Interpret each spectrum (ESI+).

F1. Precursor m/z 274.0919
274.093: 13% "precursor", 256.082: 17% "C11H14NO6+ loss of H2O", 238.072: 65% "C11H12NO5+ loss of 2 H2O", 226.072: 18% "C10H12NO5+ loss of CH4O2", 210.077: 5% "C10H12NO4+ loss of CH2O2 + H2O", 192.066: 21% "C10H10NO3+ loss of CH6O4",
164.071: 6% "C9H10NO2+", 154.050: 5% "C7H8NO3+", 142.050: 24% "C6H8NO3+", 130.050: 100% "C5H8NO3+", 127.039: 7% "C6H7O3+", 114.056: 6% "C5H8NO2+",
109.029: 8% "C6H5O2+", 97.029: 65% "C5H5O2+", 84.045: 8% "C4H6NO+"
Call: Composition C11H16NO7+; not identified further. Likely class: Carboxylic acids and derivatives. Estimated probability 0.99. tR 2.2 min.

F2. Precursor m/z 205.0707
187.060: 5%, 187.019: 6%, 177.034: 4%, 160.097: 8%, 151.019: 15%, 145.050: 12% "C6H9O4+ loss of C2H4O2",
139.040: 3%, 133.008: 7%, 127.040: 45% "C6H7O3+ loss of C2H6O3", 109.029: 100% "C6H5O2+ loss of C2H8O4", 99.045: 27% "C5H7O2+", 97.029: 65% "C5H5O2+",
85.029: 66% "C4H5O2+", 81.034: 21% "C5H5O+", 73.029: 5% "C3H5O2+", 72.082: 21%, 71.050: 5% "C4H7O+", 69.034: 37% "C4H5O+",
61.029: 9% "C2H5O2+", 57.034: 5% "C3H5O+", 55.019: 5% "C3H3O+"
Call: Composition C8H13O6+; not identified further. Estimated probability 1.00. tR 2.2 min.

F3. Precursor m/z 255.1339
255.136: 8% "precursor", 238.072: 11%, 237.124: 6% "C12H17N2O3+ loss of H2O", 226.072: 7%, 195.114: 5% "C10H15N2O2+ loss of C2H4O2", 192.066: 8% "C10H10NO3+ loss of C2H9NO",
180.065: 4%, 177.103: 8% "C10H13N2O+ loss of C2H6O3", 142.050: 16% "C6H8NO3+", 130.050: 14% "C5H8NO3+", 127.040: 8% "C6H7O3+", 114.056: 7% "C5H8NO2+",
109.029: 4% "C6H5O2+", 97.029: 100% "C5H5O2+", 84.045: 5% "C4H6NO+"
Call: Composition C12H19N2O4+; not identified further. Estimated probability 0.97. tR 2.2 min.

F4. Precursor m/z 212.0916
212.092: 23% "precursor", 195.113: 6%, 194.082: 33% "C10H12NO3+ loss of H2O", 177.103: 7%, 151.096: 3%, 150.092: 100% "C9H12NO+ loss of CH2O3",
148.076: 10% "C9H10NO+ loss of CH2O2 + H2O", 135.092: 4%, 124.040: 8% "C6H6NO2+ loss of C4H8O2", 122.097: 9% "C8H12N+ loss of C2H2O4"
Call: Composition C10H14NO4+; not identified further. Estimated probability 1.00. tR 2.2 min.

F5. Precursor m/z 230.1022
230.104: 100% "precursor", 213.088: 6%, 213.054: 5%, 212.975: 7%, 212.130: 9%, 212.092: 76% "C10H14NO4+ loss of H2O",
194.082: 15% "C10H12NO3+ loss of 2 H2O", 186.040: 12% "C7H8NO5+ loss of C3H8", 185.093: 8%, 185.056: 5%, 184.098: 21% "C9H14NO3+ loss of CH2O2", 184.058: 6%,
182.082: 23% "C9H12NO3+ loss of CH4O2", 170.082: 5% "C8H12NO3+ loss of C2H4O2", 166.087: 28% "C9H12NO2+ loss of CH2O2 + H2O", 166.049: 6%, 161.962: 4%, 152.071: 7% "C8H10NO2+ loss of C2H6O3",
143.091: 4%, 142.087: 6% "C7H12NO2+ loss of C3H4O3", 142.051: 6% "C6H8NO3+ loss of C4H8O2", 140.071: 7% "C7H10NO2+ loss of C3H6O3", 128.951: 7%, 128.071: 27% "C6H10NO2+",
116.071: 4% "C5H10NO2+", 113.964: 8%, 99.045: 5% "C5H7O2+", 98.061: 11% "C5H8NO+", 97.029: 8% "C5H5O2+", 87.045: 5% "C4H7O2+",
86.061: 8% "C4H8NO+", 84.045: 5% "C4H6NO+", 81.034: 5% "C5H5O+", 70.066: 15% "C4H8N+", 69.034: 5% "C4H5O+", 56.050: 5% "C3H6N+"
Call: Composition C10H16NO5+; not identified further. Estimated probability 0.97. tR 2.2 min.

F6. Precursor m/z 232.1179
232.119: 100% "precursor", 214.142: 5%, 214.108: 45% "C10H16NO4+ loss of H2O", 214.072: 32%, 196.098: 5% "C10H14NO3+ loss of 2 H2O", 187.107: 2%,
186.113: 6% "C9H16NO3+ loss of CH2O2", 186.077: 36% "C8H12NO4+ loss of C2H6O", 178.088: 2%, 172.097: 2% "C8H14NO3+ loss of C2H4O2", 172.061: 4% "C7H10NO4+ loss of C3H8O", 168.102: 4% "C9H14NO2+ loss of CH2O2 + H2O",
168.066: 12% "C8H10NO3+ loss of C2H8O2", 166.087: 3% "C9H12NO2+ loss of CH6O3", 166.050: 2% "C8H8NO3+ loss of C2H10O2", 158.082: 3% "C7H12NO3+ loss of C3H6O2", 154.087: 3% "C8H12NO2+ loss of C2H6O3", 144.066: 4% "C6H10NO3+ loss of C4H8O2",
143.058: 2%, 142.087: 4% "C7H12NO2+ loss of C3H6O3", 140.071: 1%, 128.071: 2% "C6H10NO2+", 127.040: 2% "C6H7O3+", 115.087: 2%,
114.055: 3% "C5H8NO2+", 112.076: 3% "C6H10NO+", 100.076: 2% "C5H10NO+", 99.045: 1%, 98.061: 2%, 97.029: 4% "C5H5O2+",
88.076: 7% "C4H10NO+", 86.061: 4% "C4H8NO+", 85.029: 1%, 72.082: 19% "C4H10N+", 70.066: 3% "C4H8N+", 69.034: 2%
Call: Composition C10H18NO5+; not identified further. Estimated probability 0.99. tR 2.2 min.

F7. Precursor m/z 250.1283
250.129: 56% "precursor", 232.119: 90% "C10H18NO5+ loss of H2O", 232.082: 5%, 214.108: 47% "C10H16NO4+ loss of 2 H2O", 208.082: 11% "C7H14NO6+ loss of C3H6", 204.122: 10%,
204.088: 22% "C8H14NO5+ loss of C2H6O", 202.108: 17% "C9H16NO4+ loss of CH4O2", 196.097: 14% "C10H14NO3+ loss of 3 H2O", 190.071: 24% "C7H12NO5+ loss of C3H8O", 186.113: 7% "C9H16NO3+ loss of CH2O2 + H2O", 172.061: 7% "C7H10NO4+ loss of C3H10O2",
166.087: 4% "C9H12NO2+ loss of CH8O4", 162.077: 18% "C6H12NO4+ loss of C4H8O2", 154.087: 6% "C8H12NO2+ loss of C2H8O4", 153.054: 4%, 146.082: 4% "C6H12NO3+", 145.069: 4%,
145.050: 5% "C6H9O4+", 144.102: 6% "C7H14NO2+", 144.066: 100% "C6H10NO3+", 132.066: 4%, 126.055: 4%, 116.071: 23% "C5H10NO2+",
114.055: 6% "C5H8NO2+", 109.065: 5% "C7H9O+", 98.061: 6% "C5H8NO+", 97.029: 8% "C5H5O2+", 95.061: 3%, 88.077: 10% "C4H10NO+",
88.040: 10% "C3H6NO2+", 86.061: 17% "C4H8NO+", 85.029: 4% "C4H5O2+", 73.029: 7% "C3H5O2+", 72.082: 5% "C4H10N+", 69.034: 4%
Call: C10H20NO6+; most likely C10H19NO6 as [M+H]+. No structure assigned. Estimated probability 0.90. tR 2.2 min.

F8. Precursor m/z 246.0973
246.098: 35% "precursor", 229.090: 4%, 228.125: 12%, 228.087: 100% "C10H14NO5+ loss of H2O", 205.029: 6%, 202.072: 4%,
201.123: 4%, 201.097: 3%, 200.092: 100% "C9H14NO4+ loss of CH2O2", 184.061: 8% "C8H10NO4+ loss of C2H6O2", 182.082: 52% "C9H12NO3+ loss of CH2O2 + H2O", 177.035: 4%,
168.066: 4%, 156.102: 3%, 156.066: 6% "C7H10NO3+ loss of C3H6O3", 154.087: 8% "C8H12NO2+ loss of C2H4O4", 151.019: 6%, 148.061: 8% "C5H10NO4+ loss of C5H6O2",
147.077: 6%, 128.071: 7% "C6H10NO2+", 127.016: 4%, 126.055: 5% "C6H8NO2+", 98.985: 6%, 97.029: 4% "C5H5O2+",
84.081: 4%, 84.045: 5% "C4H6NO+", 72.082: 27% "C4H10N+", 71.069: 45%, 70.066: 83% "C4H8N+"
Call: Composition C10H16NO6+; not identified further. Likely class: Carboxylic acids and derivatives. Estimated probability 1.00. tR 2.2 min.

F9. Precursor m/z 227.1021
227.104: 100% "precursor", 210.113: 6%, 210.077: 15% "C10H12NO4+ loss of NH3", 209.129: 6%, 209.093: 22% "C10H13N2O3+ loss of H2O", 209.055: 9%,
200.091: 12%, 191.083: 10% "C10H11N2O2+ loss of 2 H2O", 182.082: 68% "C9H12NO3+ loss of CH3NO", 181.098: 6% "C9H13N2O2+ loss of CH2O2", 181.066: 7%, 172.993: 6%,
164.071: 5% "C9H10NO2+ loss of CH5NO2", 155.011: 7%, 154.159: 6%, 154.086: 6% "C8H12NO2+ loss of C2H3NO2", 153.068: 6%, 137.108: 14% "C8H13N2+ loss of C2H2O4",
131.054: 36%, 130.050: 39% "C5H8NO3+ loss of C5H7NO", 98.985: 5%, 98.061: 8% "C5H8NO+", 98.032: 34%, 97.048: 19%,
97.029: 59% "C5H5O2+", 96.045: 33% "C5H6NO+", 88.040: 6% "C3H6NO2+", 86.097: 19% "C5H12N+", 86.033: 9%, 85.029: 15% "C4H5O2+",
84.081: 8% "C5H10N+", 84.045: 24% "C4H6NO+", 81.034: 25% "C5H5O+", 73.029: 6% "C3H5O2+", 70.066: 29% "C4H8N+", 69.034: 10% "C4H5O+"
Call: Composition C10H15N2O4+; not identified further. Estimated probability 1.00. tR 2.2 min.

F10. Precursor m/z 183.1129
183.113: 100% "precursor", 165.103: 54% "C9H13N2O+ loss of H2O", 159.970: 2%, 141.959: 7%, 139.087: 3% "C7H11N2O+ loss of C2H4O", 135.092: 10% "C8H11N2+ loss of CH4O2",
123.092: 11% "C7H11N2+ loss of C2H4O2", 113.964: 10%, 111.045: 2%, 97.969: 3%, 85.029: 2%, 72.938: 2%,
69.034: 6% "C4H5O+"
Call: Composition C9H15N2O2+; not identified further. Estimated probability 0.99. tR 2.3 min.

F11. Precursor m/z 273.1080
256.128: 9%, 256.082: 19%, 238.072: 66% "C11H12NO5+ loss of H2O + NH3", 226.072: 18% "C10H12NO5+ loss of CH5NO", 210.077: 6% "C10H12NO4+ loss of CH5NO2", 192.066: 20% "C10H10NO3+ loss of CH7NO3",
164.071: 6% "C9H10NO2+", 154.050: 5% "C7H8NO3+", 142.050: 25% "C6H8NO3+", 130.050: 100% "C5H8NO3+", 127.039: 8% "C6H7O3+", 114.056: 6% "C5H8NO2+",
109.029: 9% "C6H5O2+", 97.029: 65% "C5H5O2+", 84.045: 8% "C4H6NO+"
Call: Composition C11H17N2O6+; not identified further. Likely class: Carboxylic acids and derivatives. Estimated probability 1.00. tR 2.3 min.

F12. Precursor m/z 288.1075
288.108: 8% "precursor", 145.050: 4% "C6H9O4+", 127.040: 4% "C6H7O3+", 126.055: 100% "C6H8NO2+", 108.045: 28% "C6H6NO+", 97.029: 4% "C5H5O2+",
85.029: 12% "C4H5O2+"
Call: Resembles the [M+H]+ spectrum of 2-methyl-3-[(2S,3R,4S,5S,6R)-3,4,5-trihydroxy-6-(hydroxymethyl)oxan-2-yl]oxypyran-4-one (Cc1occc(=O)c1OC1OC(CO)C(O)C(O)C1O, m/z 289.0918); the precursor differs by +HN -O. That gives C12H17NO7 ([M+H]+). Probably O replaced by NH (such as acid to amide); the site is not known. The link is tentative. tR 2.3 min.

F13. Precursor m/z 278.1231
278.124: 14% "precursor", 261.118: 4%, 260.113: 100% "C11H18NO6+ loss of H2O", 260.079: 4%, 242.103: 38% "C11H16NO5+ loss of 2 H2O", 232.119: 18% "C10H18NO5+ loss of CH2O2",
232.082: 4%, 214.108: 6% "C10H16NO4+ loss of CH2O2 + H2O", 134.045: 3%, 128.071: 10% "C6H10NO2+", 116.071: 8% "C5H10NO2+", 97.029: 5% "C5H5O2+",
85.029: 3%
Call: C11H20NO7+; most likely C11H19NO7 as [M+H]+. No structure assigned. Likely class: Carboxylic acids and derivatives. Estimated probability 0.96. tR 2.3 min.
Candidates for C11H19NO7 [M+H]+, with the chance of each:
- N-(1-Deoxy-1-fructosyl)proline, O=C(O)C1CCCN1CC1(O)OC(CO)C(O)C1O, p=0.27
- O=C(O)C1CCCN1CC1(O)OCC(O)C(O)C1O, p=0.16
- O=C(OCC1OC(O)C(O)C(O)C1O)C1CCCN1, p=0.04
- O=CC(O)C(O)C(O)C(O)CN1CCCC1C(=O)O (in silico), p=0.04
- other, p=0.49

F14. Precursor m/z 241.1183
241.120: 33% "precursor", 224.092: 14% "C11H14NO4+ loss of NH3", 224.055: 3%, 223.109: 5% "C11H15N2O3+ loss of H2O", 195.083: 3%, 180.102: 100% "C10H14NO2+ loss of CH3NO2",
178.099: 12%, 177.074: 3%, 166.087: 3%, 162.092: 45% "C10H12NO+ loss of CH5NO3", 152.071: 5% "C8H10NO2+ loss of C3H7NO2", 151.123: 4% "C9H15N2+ loss of C2H2O4",
144.066: 5% "C6H10NO3+ loss of C5H7NO", 134.097: 3%, 130.050: 5% "C5H8NO3+", 126.067: 6%, 122.060: 4%, 121.065: 5% "C8H9O+",
116.071: 4%, 114.056: 12% "C5H8NO2+", 103.040: 3%, 97.029: 5% "C5H5O2+", 84.045: 10% "C4H6NO+", 81.034: 37% "C5H5O+",
70.066: 5% "C4H8N+", 69.034: 4% "C4H5O+"
Call: Composition C11H17N2O4+; not identified further. Estimated probability 0.99. tR 2.3 min.

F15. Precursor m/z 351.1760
297.145: 14% "C14H21N2O5+ loss of 3 H2O", 279.135: 8% "C14H19N2O4+ loss of H8O4", 277.130: 4%, 267.134: 100% "C13H19N2O4+ loss of CH8O4", 235.145: 6% "C13H19N2O2+", 223.145: 8% "C12H19N2O2+",
221.129: 5% "C12H17N2O2+", 201.124: 6% "C9H17N2O3+", 189.124: 9% "C8H17N2O3+", 176.108: 5% "C11H14NO+", 128.071: 8% "C6H10NO2+", 126.092: 54% "C7H12NO+",
112.076: 5% "C6H10NO+", 110.061: 3%, 84.082: 25% "C5H10N+", 81.034: 3%
Call: C14H27N2O8+; most likely C14H26N2O8 as [M+H]+. No structure assigned. Likely class: Carboxylic acids and derivatives. Estimated probability 0.95. tR 2.4 min.

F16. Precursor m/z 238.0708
238.071: 97% "precursor", 210.077: 9% "C10H12NO4+ loss of CO", 192.066: 100% "C10H10NO3+ loss of CH2O2", 164.071: 32% "C9H10NO2+ loss of C2H2O3", 154.050: 33% "C7H8NO3+ loss of C4H4O2", 142.050: 8% "C6H8NO3+ loss of C5H4O2",
136.062: 5%, 130.050: 5% "C5H8NO3+", 114.056: 5% "C5H8NO2+", 109.029: 57% "C6H5O2+", 97.029: 12% "C5H5O2+", 84.045: 7% "C4H6NO+",
81.034: 10% "C5H5O+"
Call: Composition C11H12NO5+; not identified further. Estimated probability 1.00. tR 2.4 min.

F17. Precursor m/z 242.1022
242.103: 100% "precursor", 224.093: 7% "C11H14NO4+ loss of H2O", 224.067: 3%, 214.108: 4% "C10H16NO4+ loss of CO", 196.097: 3%, 186.113: 7% "C9H16NO3+ loss of C2O2",
168.102: 6% "C9H14NO2+ loss of C2H2O3", 81.034: 80% "C5H5O+"
Call: Composition C11H16NO5+; not identified further. Estimated probability 1.00. tR 2.4 min.

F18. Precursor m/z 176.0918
176.092: 5% "precursor", 158.045: 11%, 134.045: 87% "C4H8NO4+ loss of C3H6", 130.087: 100% "C6H12NO2+ loss of CH2O2", 130.050: 13% "C5H8NO3+ loss of C2H6O", 116.035: 21% "C4H6NO3+ loss of C3H8O",
88.040: 54% "C3H6NO2+ loss of C4H8O2", 84.082: 11% "C5H10N+ loss of C2H4O4", 74.024: 9% "C2H4NO2+", 70.030: 6% "C3H4NO+"
Call: C7H14NO4+; most likely C7H13NO4 as [M+H]+. No structure assigned. Likely class: Carboxylic acids and derivatives. Estimated probability 1.00. tR 2.4 min.

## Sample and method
Source given for the study: cereal vinegar sediment (food)
Acquired on: Q Exactive HF-X
Preparation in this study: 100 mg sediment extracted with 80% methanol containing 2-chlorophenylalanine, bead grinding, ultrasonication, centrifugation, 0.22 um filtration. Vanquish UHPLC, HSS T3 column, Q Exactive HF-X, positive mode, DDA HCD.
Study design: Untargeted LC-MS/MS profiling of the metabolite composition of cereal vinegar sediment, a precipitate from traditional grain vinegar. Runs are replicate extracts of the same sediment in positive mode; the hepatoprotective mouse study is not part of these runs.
Method: positive mode, HSS T3, Q Exactive HF-X
Material: cereal vinegar sediment
Extract: 80% methanol
Dataset: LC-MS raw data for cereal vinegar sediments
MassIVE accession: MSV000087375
